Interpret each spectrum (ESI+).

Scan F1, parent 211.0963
mz=91.055 int=46 = C7H7+
mz=95.050 int=20
mz=105.070 int=31
mz=109.065 int=28
mz=119.049 int=45 = C8H7O+ loss of C3H8O3
mz=122.036 int=57
mz=133.065 int=24
mz=137.060 int=999 = C8H9O2+ loss of C3H6O2
mz=138.063 int=24
mz=147.044 int=84 = C9H7O2+ loss of C2H8O2
mz=149.060 int=20
mz=151.075 int=41 = C9H11O2+ loss of C2H4O2
mz=153.055 int=33
mz=167.070 int=43 = C9H11O3+ loss of C2H4O
mz=179.070 int=55 = C10H11O3+ loss of CH4O
mz=193.049 int=29
mz=211.095 int=64 = C11H15O4+ precursor
Interpretation: C11H15O4+; most likely C11H14O4 as [M+H]+. No structure assigned. Class: Phenols. Collision energy 27.5.
Possible structures for C11H14O4 [M+H]+ (probability): COC(=O)CCc1ccc(O)c(OC)c1: 0.49; none of these: 0.51

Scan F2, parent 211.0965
mz=91.055 int=41 = C7H7+
mz=105.070 int=31
mz=109.065 int=28
mz=119.049 int=41 = C8H7O+ loss of C3H8O3
mz=122.037 int=53
mz=133.065 int=21
mz=137.060 int=999 = C8H9O2+ loss of C3H6O2
mz=138.063 int=22
mz=147.044 int=69 = C9H7O2+ loss of C2H8O2
mz=151.075 int=55 = C9H11O2+ loss of C2H4O2
mz=153.055 int=28
mz=179.070 int=60 = C10H11O3+ loss of CH4O
mz=211.096 int=68 = C11H15O4+ precursor
Interpretation: Ion formula C11H15O4+; adduct and structure open. Class: Phenols. Collision energy 27.5.

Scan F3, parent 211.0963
mz=55.019 int=21
mz=67.055 int=44 = C5H7+
mz=78.047 int=20
mz=79.055 int=102 = C6H7+
mz=91.055 int=134 = C7H7+
mz=93.070 int=23
mz=95.050 int=78 = C6H7O+
mz=95.086 int=20
mz=103.055 int=69 = C8H7+
mz=105.070 int=212 = C8H9+
mz=107.050 int=35
mz=108.057 int=22
mz=110.037 int=21
mz=115.054 int=25
mz=118.041 int=70
mz=119.049 int=100 = C8H7O+ loss of C3H8O3
mz=121.065 int=52 = C8H9O+ loss of C3H6O3
mz=122.073 int=22
mz=123.044 int=539 = C7H7O2+ loss of C4H8O2
mz=123.081 int=50 = C8H11O+ loss of C3H4O3
mz=133.065 int=146 = C9H9O+ loss of C2H6O3
mz=135.044 int=29
mz=135.080 int=25
mz=137.060 int=133 = C8H9O2+ loss of C3H6O2
mz=147.044 int=62 = C9H7O2+ loss of C2H8O2
mz=149.059 int=57 = C9H9O2+ loss of C2H6O2
mz=150.067 int=89
mz=151.038 int=28
mz=151.075 int=309 = C9H11O2+ loss of C2H4O2
mz=165.091 int=81 = C10H13O2+ loss of CH2O2
mz=167.070 int=438 = C9H11O3+ loss of C2H4O
mz=179.070 int=999 = C10H11O3+ loss of CH4O
mz=180.075 int=26
mz=181.086 int=38
mz=193.086 int=244 = C11H13O3+ loss of H2O
mz=211.096 int=142 = C11H15O4+ precursor
Interpretation: Ion formula C11H15O4+; adduct and structure open. Collision energy 27.5.

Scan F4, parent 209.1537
mz=67.055 int=113 = C5H7+
mz=69.034 int=100 = C4H5O+
mz=69.071 int=182 = C5H9+
mz=71.050 int=86 = C4H7O+
mz=79.055 int=119 = C6H7+
mz=81.071 int=201 = C6H9+
mz=83.050 int=141 = C5H7O+
mz=91.055 int=158 = C7H7+
mz=93.070 int=197 = C7H9+
mz=95.050 int=90 = C6H7O+
mz=95.086 int=332 = C7H11+
mz=97.065 int=102 = C6H9O+
mz=105.070 int=189 = C8H9+
mz=106.042 int=107 = C7H6O+•
mz=107.086 int=446 = C8H11+
mz=109.065 int=123 = C7H9O+
mz=109.101 int=164 = C8H13+
mz=121.065 int=216 = C8H9O+ loss of C5H12O
mz=121.101 int=358 = C9H13+ loss of C4H8O2
mz=123.044 int=147 = C7H7O2+ loss of C6H14
mz=125.096 int=107 = C8H13O+ loss of C5H8O
mz=131.086 int=86 = C10H11+ loss of C3H10O2
mz=133.101 int=203 = C10H13+ loss of C3H8O2
mz=135.081 int=165 = C9H11O+ loss of C4H10O
mz=135.117 int=95 = C10H15+ loss of C3H6O2
mz=147.117 int=109 = C11H15+ loss of C2H6O2
mz=149.060 int=151
mz=149.096 int=128 = C10H13O+ loss of C3H8O
mz=149.133 int=223 = C11H17+ loss of C2H4O2
mz=151.112 int=999 = C10H15O+ loss of C3H6O
mz=163.148 int=121 = C12H19+ loss of CH2O2
mz=165.128 int=82 = C11H17O+ loss of C2H4O
mz=173.133 int=178 = C13H17+ loss of 2 H2O
mz=177.055 int=88
mz=191.143 int=481 = C13H19O+ loss of H2O
mz=209.153 int=208 = C13H21O2+ precursor
Interpretation: Ion formula C13H21O2+; adduct and structure open. Collision energy 27.5.

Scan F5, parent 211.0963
mz=78.047 int=35
mz=106.042 int=24
mz=123.044 int=87 = C7H7O2+ loss of C4H8O2
mz=124.052 int=27
mz=149.060 int=31
mz=151.039 int=21
mz=152.047 int=22
mz=167.070 int=999 = C9H11O3+ loss of C2H4O
mz=168.074 int=28
mz=181.086 int=27
Interpretation: The ion is best explained as C11H15O4+. Collision energy 27.5.

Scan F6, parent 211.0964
mz=78.047 int=42
mz=91.055 int=23
mz=106.042 int=27
mz=121.065 int=23
mz=123.044 int=103 = C7H7O2+ loss of C4H8O2
mz=124.052 int=27
mz=137.060 int=34
mz=149.060 int=37
mz=151.039 int=20
mz=152.047 int=25
mz=167.070 int=999 = C9H11O3+ loss of C2H4O
mz=168.073 int=24
mz=181.086 int=30
mz=193.086 int=24
Interpretation: C11H15O4+ fits the precursor and fragments; [M+H]+ of C11H14O4. Structure not assigned. Collision energy 27.5.

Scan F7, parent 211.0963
mz=67.055 int=205 = C5H7+
mz=69.071 int=197 = C5H9+
mz=71.050 int=118 = C4H7O+
mz=79.055 int=199 = C6H7+
mz=81.034 int=101 = C5H5O+
mz=81.071 int=320 = C6H9+
mz=83.013 int=119 = C4H3O2+
mz=83.050 int=104 = C5H7O+
mz=91.055 int=341 = C7H7+
mz=93.070 int=302 = C7H9+
mz=95.050 int=313 = C6H7O+
mz=95.086 int=169 = C7H11+
mz=97.065 int=156 = C6H9O+
mz=105.070 int=471 = C8H9+
mz=107.086 int=200 = C8H11+
mz=109.065 int=222 = C7H9O+
mz=113.060 int=367 = C6H9O2+ loss of C5H6O2
mz=119.086 int=150 = C9H11+ loss of C2H4O4
mz=121.065 int=102 = C8H9O+ loss of C3H6O3
mz=123.044 int=305 = C7H7O2+ loss of C4H8O2
mz=123.080 int=113 = C8H11O+ loss of C3H4O3
mz=133.065 int=134 = C9H9O+ loss of C2H6O3
mz=133.101 int=489 = C10H13+ loss of CH2O4
mz=137.060 int=999 = C8H9O2+ loss of C3H6O2
mz=147.117 int=249
mz=151.039 int=148 = C8H7O3+ loss of C3H8O
mz=151.075 int=284 = C9H11O2+ loss of C2H4O2
mz=151.112 int=276
mz=165.091 int=459 = C10H13O2+ loss of CH2O2
mz=167.070 int=439 = C9H11O3+ loss of C2H4O
mz=175.075 int=191 = C11H11O2+ loss of 2 H2O
mz=175.112 int=116
mz=179.070 int=493 = C10H11O3+ loss of CH4O
mz=193.086 int=906 = C11H13O3+ loss of H2O
mz=193.122 int=156
mz=211.096 int=360 = C11H15O4+ precursor
Interpretation: Ion formula C11H15O4+; adduct and structure open. Collision energy 27.5.

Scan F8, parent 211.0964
mz=79.055 int=24
mz=91.055 int=50 = C7H7+
mz=105.070 int=38
mz=109.065 int=28
mz=119.049 int=42 = C8H7O+ loss of C3H8O3
mz=122.036 int=58
mz=123.044 int=20
mz=133.065 int=24
mz=137.060 int=999 = C8H9O2+ loss of C3H6O2
mz=138.063 int=24
mz=147.044 int=78 = C9H7O2+ loss of C2H8O2
mz=149.060 int=21
mz=151.075 int=49 = C9H11O2+ loss of C2H4O2
mz=153.054 int=24
mz=167.070 int=140 = C9H11O3+ loss of C2H4O
mz=179.070 int=79 = C10H11O3+ loss of CH4O
mz=211.096 int=72 = C11H15O4+ precursor
Interpretation: Ion formula C11H15O4+; adduct and structure open. Class: Phenols. Collision energy 27.5.

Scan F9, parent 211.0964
mz=53.039 int=21
mz=55.055 int=28
mz=67.055 int=60 = C5H7+
mz=71.050 int=37
mz=79.055 int=25
mz=81.034 int=27
mz=81.071 int=31
mz=83.013 int=120 = C4H3O2+
mz=83.050 int=23
mz=85.065 int=50 = C5H9O+
mz=91.055 int=53 = C7H7+
mz=95.050 int=84 = C6H7O+
mz=95.086 int=32
mz=105.070 int=27
mz=109.065 int=67 = C7H9O+
mz=113.060 int=329 = C6H9O2+ loss of C5H6O2
mz=119.086 int=42 = C9H11+ loss of C2H4O4
mz=123.044 int=44 = C7H7O2+ loss of C4H8O2
mz=123.081 int=69 = C8H11O+ loss of C3H4O3
mz=125.096 int=33
mz=129.070 int=25
mz=137.060 int=304 = C8H9O2+ loss of C3H6O2
mz=141.055 int=22
mz=147.080 int=53 = C10H11O+ loss of CH2O2 + H2O
mz=151.075 int=69 = C9H11O2+ loss of C2H4O2
mz=155.034 int=30
mz=155.070 int=36
mz=165.091 int=397 = C10H13O2+ loss of CH2O2
mz=169.086 int=25
mz=170.057 int=59
mz=175.075 int=176 = C11H11O2+ loss of 2 H2O
mz=178.062 int=74
mz=179.070 int=42 = C10H11O3+ loss of CH4O
mz=193.086 int=999 = C11H13O3+ loss of H2O
mz=194.089 int=29
mz=211.096 int=356 = C11H15O4+ precursor
Interpretation: C11H15O4+; most likely C11H14O4 as [M+H]+. No structure assigned. Collision energy 27.5.

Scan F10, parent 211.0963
mz=53.039 int=22
mz=67.055 int=43 = C5H7+
mz=71.050 int=37
mz=83.013 int=136 = C4H3O2+
mz=85.065 int=51 = C5H9O+
mz=91.055 int=31
mz=95.050 int=88 = C6H7O+
mz=109.065 int=55 = C7H9O+
mz=113.060 int=336 = C6H9O2+ loss of C5H6O2
mz=119.086 int=39
mz=123.081 int=61 = C8H11O+ loss of C3H4O3
mz=125.096 int=40 = C8H13O+ loss of C3H2O3
mz=137.060 int=284 = C8H9O2+ loss of C3H6O2
mz=141.055 int=26
mz=147.080 int=45 = C10H11O+ loss of CH2O2 + H2O
mz=150.068 int=23
mz=151.076 int=53 = C9H11O2+ loss of C2H4O2
mz=155.070 int=39
mz=160.052 int=34
mz=165.091 int=379 = C10H13O2+ loss of CH2O2
mz=169.086 int=23
mz=175.075 int=193 = C11H11O2+ loss of 2 H2O
mz=178.063 int=80
mz=193.086 int=999 = C11H13O3+ loss of H2O
mz=194.090 int=23
mz=211.096 int=368 = C11H15O4+ precursor
Interpretation: C11H15O4+; most likely C11H14O4 as [M+H]+. No structure assigned. Collision energy 27.5.

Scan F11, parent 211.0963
mz=55.019 int=27
mz=67.055 int=40
mz=79.055 int=112 = C6H7+
mz=91.055 int=145 = C7H7+
mz=93.070 int=20 = C7H9+
mz=95.050 int=75 = C6H7O+
mz=95.086 int=20 = C7H11+
mz=103.055 int=84 = C8H7+
mz=105.070 int=227 = C8H9+
mz=107.049 int=43 = C7H7O+
mz=109.065 int=21 = C7H9O+
mz=110.036 int=21
mz=118.042 int=75
mz=119.049 int=86 = C8H7O+ loss of C3H8O3
mz=121.065 int=47 = C8H9O+ loss of C3H6O3
mz=122.072 int=21
mz=123.044 int=454 = C7H7O2+ loss of C4H8O2
mz=123.081 int=50 = C8H11O+ loss of C3H4O3
mz=133.065 int=199 = C9H9O+ loss of C2H6O3
mz=135.045 int=33 = C8H7O2+ loss of C3H8O2
mz=135.080 int=32 = C9H11O+ loss of C2H4O3
mz=137.060 int=152 = C8H9O2+ loss of C3H6O2
mz=147.044 int=64 = C9H7O2+ loss of C2H8O2
mz=149.060 int=63 = C9H9O2+ loss of C2H6O2
mz=150.068 int=134 = C9H10O2+•
mz=151.039 int=38
mz=151.075 int=285 = C9H11O2+ loss of C2H4O2
mz=161.059 int=28 = C10H9O2+ loss of CH6O2
mz=161.071 int=21
mz=165.091 int=118 = C10H13O2+ loss of CH2O2
mz=167.070 int=196
mz=179.070 int=999 = C10H11O3+ loss of CH4O
mz=180.074 int=31
mz=193.086 int=271 = C11H13O3+ loss of H2O
mz=211.096 int=134 = C11H15O4+ precursor
Interpretation: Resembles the [M+H]+ spectrum of 2-(2-acetyl-3-hydroxy-5-methoxyphenyl)acetic acid (COc1cc(O)c(C(C)=O)c(CC(=O)O)c1, m/z 225.0757); the precursor differs by +H2 -O. Ion C11H15O4+, neutral C11H14O4. Treat the relationship as a lead only. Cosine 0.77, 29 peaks. Collision energy 27.5.

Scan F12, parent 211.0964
mz=91.055 int=47 = C7H7+
mz=105.070 int=30
mz=109.065 int=26
mz=119.049 int=47 = C8H7O+ loss of C3H8O3
mz=122.036 int=49
mz=133.065 int=20
mz=137.060 int=999 = C8H9O2+ loss of C3H6O2
mz=138.063 int=26
mz=147.044 int=79 = C9H7O2+ loss of C2H8O2
mz=151.075 int=46 = C9H11O2+ loss of C2H4O2
mz=153.055 int=27
mz=179.070 int=62 = C10H11O3+ loss of CH4O
mz=211.096 int=70 = C11H15O4+ precursor
Interpretation: C11H15O4+; most likely C11H14O4 as [M+H]+. No structure assigned. Class: Phenols. Collision energy 27.5.
Possible structures for C11H14O4 [M+H]+ (probability): COC(=O)CCc1ccc(O)c(OC)c1: 0.49; none of these: 0.51

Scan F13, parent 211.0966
mz=55.055 int=106 = C4H7+
mz=57.034 int=214 = C3H5O+
mz=67.055 int=182 = C5H7+
mz=71.050 int=319 = C4H7O+
mz=79.055 int=179 = C6H7+
mz=81.034 int=107 = C5H5O+
mz=81.071 int=226 = C6H9+
mz=85.065 int=113 = C5H9O+
mz=91.055 int=304 = C7H7+
mz=93.070 int=173 = C7H9+
mz=95.050 int=197 = C6H7O+
mz=95.086 int=169 = C7H11+
mz=103.055 int=118 = C8H7+
mz=105.070 int=256 = C8H9+
mz=109.065 int=108 = C7H9O+
mz=109.102 int=171 = C8H13+
mz=113.060 int=150 = C6H9O2+ loss of C5H6O2
mz=121.065 int=199 = C8H9O+ loss of C3H6O3
mz=123.044 int=699 = C7H7O2+ loss of C4H8O2
mz=123.081 int=113 = C8H11O+ loss of C3H4O3
mz=125.096 int=152 = C8H13O+ loss of C3H2O3
mz=127.039 int=120 = C6H7O3+ loss of C5H8O
mz=133.065 int=162 = C9H9O+ loss of C2H6O3
mz=137.060 int=502 = C8H9O2+ loss of C3H6O2
mz=139.039 int=246 = C7H7O3+ loss of C4H8O
mz=149.060 int=228 = C9H9O2+ loss of C2H6O2
mz=150.068 int=111 = C9H10O2+•
mz=151.039 int=354 = C8H7O3+ loss of C3H8O
mz=151.075 int=188 = C9H11O2+ loss of C2H4O2
mz=155.034 int=946 = C7H7O4+ loss of C4H8
mz=165.091 int=284 = C10H13O2+ loss of CH2O2
mz=167.070 int=837 = C9H11O3+ loss of C2H4O
mz=179.070 int=532 = C10H11O3+ loss of CH4O
mz=181.086 int=176 = C10H13O3+ loss of CH2O
mz=193.086 int=792 = C11H13O3+ loss of H2O
mz=211.096 int=999 = C11H15O4+ precursor
Interpretation: C11H15O4+; most likely C11H14O4 as [M+H]+. No structure assigned. Collision energy 27.5.

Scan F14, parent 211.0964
mz=55.019 int=33
mz=67.055 int=73 = C5H7+
mz=69.052 int=34
mz=79.055 int=142 = C6H7+
mz=91.055 int=156 = C7H7+
mz=93.070 int=44 = C7H9+
mz=95.050 int=101 = C6H7O+
mz=95.086 int=52 = C7H11+
mz=103.055 int=100 = C8H7+
mz=105.070 int=277 = C8H9+
mz=107.050 int=57 = C7H7O+
mz=109.065 int=40 = C7H9O+
mz=109.102 int=27
mz=113.060 int=31
mz=118.042 int=105 = C8H6O+•
mz=119.050 int=99 = C8H7O+ loss of C3H8O3
mz=120.058 int=27
mz=121.065 int=60 = C8H9O+ loss of C3H6O3
mz=123.044 int=521 = C7H7O2+ loss of C4H8O2
mz=123.081 int=70 = C8H11O+ loss of C3H4O3
mz=133.065 int=210 = C9H9O+ loss of C2H6O3
mz=135.044 int=51 = C8H7O2+ loss of C3H8O2
mz=135.081 int=31
mz=137.060 int=109 = C8H9O2+ loss of C3H6O2
mz=147.044 int=66 = C9H7O2+ loss of C2H8O2
mz=149.060 int=76 = C9H9O2+ loss of C2H6O2
mz=150.068 int=142 = C9H10O2+•
mz=151.039 int=37
mz=151.075 int=319 = C9H11O2+ loss of C2H4O2
mz=161.059 int=27
mz=165.091 int=184 = C10H13O2+ loss of CH2O2
mz=167.070 int=222 = C9H11O3+ loss of C2H4O
mz=179.070 int=999 = C10H11O3+ loss of CH4O
mz=180.073 int=38
mz=193.086 int=422 = C11H13O3+ loss of H2O
mz=211.096 int=185 = C11H15O4+ precursor
Interpretation: Ion formula C11H15O4+; adduct and structure open. Collision energy 27.5.

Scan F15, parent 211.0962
mz=53.039 int=20
mz=55.019 int=20
mz=67.055 int=39
mz=79.055 int=97 = C6H7+
mz=91.055 int=93 = C7H7+
mz=93.070 int=23
mz=95.050 int=75 = C6H7O+
mz=95.086 int=28
mz=103.054 int=59 = C8H7+
mz=105.070 int=204 = C8H9+
mz=107.049 int=32
mz=108.057 int=20
mz=109.029 int=22
mz=109.102 int=23
mz=110.037 int=25
mz=118.042 int=61
mz=119.049 int=90 = C8H7O+ loss of C3H8O3
mz=121.065 int=38
mz=123.044 int=527 = C7H7O2+ loss of C4H8O2
mz=123.080 int=54 = C8H11O+ loss of C3H4O3
mz=133.065 int=167 = C9H9O+ loss of C2H6O3
mz=135.044 int=23
mz=135.080 int=21
mz=137.060 int=65 = C8H9O2+ loss of C3H6O2
mz=147.044 int=59 = C9H7O2+ loss of C2H8O2
mz=149.060 int=39
mz=150.067 int=92
mz=151.039 int=41 = C8H7O3+ loss of C3H8O
mz=151.075 int=288 = C9H11O2+ loss of C2H4O2
mz=161.059 int=25
mz=165.091 int=94 = C10H13O2+ loss of CH2O2
mz=167.070 int=306 = C9H11O3+ loss of C2H4O
mz=179.070 int=999 = C10H11O3+ loss of CH4O
mz=180.073 int=32
mz=193.086 int=246 = C11H13O3+ loss of H2O
mz=211.096 int=131 = C11H15O4+ precursor
Interpretation: Ion formula C11H15O4+; adduct and structure open. Collision energy 27.5.

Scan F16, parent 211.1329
mz=55.055 int=423 = C4H7+
mz=57.034 int=147 = C3H5O+
mz=67.055 int=357 = C5H7+
mz=69.034 int=112 = C4H5O+
mz=69.071 int=131 = C5H9+
mz=79.055 int=372 = C6H7+
mz=81.034 int=999 = C5H5O+
mz=81.071 int=430 = C6H9+
mz=83.050 int=506 = C5H7O+
mz=83.086 int=355 = C6H11+
mz=91.055 int=423 = C7H7+
mz=93.070 int=223 = C7H9+
mz=95.050 int=380 = C6H7O+
mz=95.086 int=198 = C7H11+
mz=97.102 int=96 = C7H13+
mz=105.070 int=291 = C8H9+
mz=107.050 int=92 = C7H7O+
mz=107.086 int=121 = C8H11+
mz=109.065 int=89 = C7H9O+
mz=111.081 int=118 = C7H11O+
mz=119.086 int=207 = C9H11+ loss of C3H8O3
mz=121.101 int=104 = C9H13+ loss of C3H6O3
mz=123.044 int=132 = C7H7O2+ loss of C5H12O
mz=129.070 int=116 = C10H9+ loss of C2H10O3
mz=131.086 int=144 = C10H11+ loss of C2H8O3
mz=133.101 int=114 = C10H13+ loss of C2H6O3
mz=137.060 int=178 = C8H9O2+ loss of C4H10O
mz=147.117 int=157 = C11H15+ loss of CH2O2 + H2O
mz=149.096 int=89 = C10H13O+ loss of C2H6O2
mz=157.101 int=147 = C12H13+ loss of 3 H2O
mz=167.070 int=258 = C9H11O3+ loss of C3H8
mz=175.112 int=158 = C12H15O+ loss of 2 H2O
mz=179.070 int=218
mz=193.086 int=153
mz=193.122 int=343 = C12H17O2+ loss of H2O
mz=211.131 int=131 = C12H19O3+ precursor
Interpretation: Ion formula C12H19O3+; adduct and structure open. Collision energy 27.5.
Possible structures for C12H18O3 [M+H]+ (probability): 2-furan-octanoic acid, O=C(O)CCCCCCCc1ccco1: 0.47; none of these: 0.53

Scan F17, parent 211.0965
mz=78.047 int=33
mz=91.055 int=24
mz=103.055 int=23
mz=106.042 int=27
mz=121.065 int=42 = C8H9O+ loss of C3H6O3
mz=123.044 int=84 = C7H7O2+ loss of C4H8O2
mz=124.052 int=22
mz=149.060 int=60 = C9H9O2+ loss of C2H6O2
mz=151.039 int=23
mz=152.047 int=20
mz=167.070 int=999 = C9H11O3+ loss of C2H4O
mz=181.086 int=61 = C10H13O3+ loss of CH2O
Interpretation: Ion formula C11H15O4+; adduct and structure open. Collision energy 27.5.

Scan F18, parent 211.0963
mz=55.019 int=22
mz=67.055 int=54 = C5H7+
mz=69.090 int=37
mz=69.094 int=24
mz=79.055 int=72 = C6H7+
mz=81.070 int=24
mz=91.055 int=117 = C7H7+
mz=93.070 int=43 = C7H9+
mz=95.050 int=83 = C6H7O+
mz=103.055 int=59 = C8H7+
mz=105.070 int=152 = C8H9+
mz=107.050 int=30
mz=109.065 int=29
mz=110.036 int=21
mz=118.041 int=44
mz=119.049 int=78 = C8H7O+ loss of C3H8O3
mz=121.065 int=40 = C8H9O+ loss of C3H6O3
mz=123.044 int=564 = C7H7O2+ loss of C4H8O2
mz=123.080 int=39
mz=133.065 int=104 = C9H9O+ loss of C2H6O3
mz=133.101 int=44 = C10H13+ loss of CH2O4
mz=136.052 int=25
mz=137.060 int=142 = C8H9O2+ loss of C3H6O2
mz=147.044 int=65 = C9H7O2+ loss of C2H8O2
mz=149.060 int=59 = C9H9O2+ loss of C2H6O2
mz=150.067 int=59
mz=151.039 int=33
mz=151.075 int=313 = C9H11O2+ loss of C2H4O2
mz=151.112 int=21
mz=165.091 int=55 = C10H13O2+ loss of CH2O2
mz=167.070 int=440 = C9H11O3+ loss of C2H4O
mz=179.070 int=999 = C10H11O3+ loss of CH4O
mz=180.074 int=26
mz=181.086 int=29
mz=193.086 int=139 = C11H13O3+ loss of H2O
mz=211.096 int=121 = C11H15O4+ precursor
Interpretation: Ion formula C11H15O4+; adduct and structure open. Collision energy 27.5.

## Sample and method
Organism listed for the study: Callistemon rigidus
Acquired on: Q Exactive
Dataset: Reference metabolome of Callistemon rigidus, several tissues, redundant spectra removed
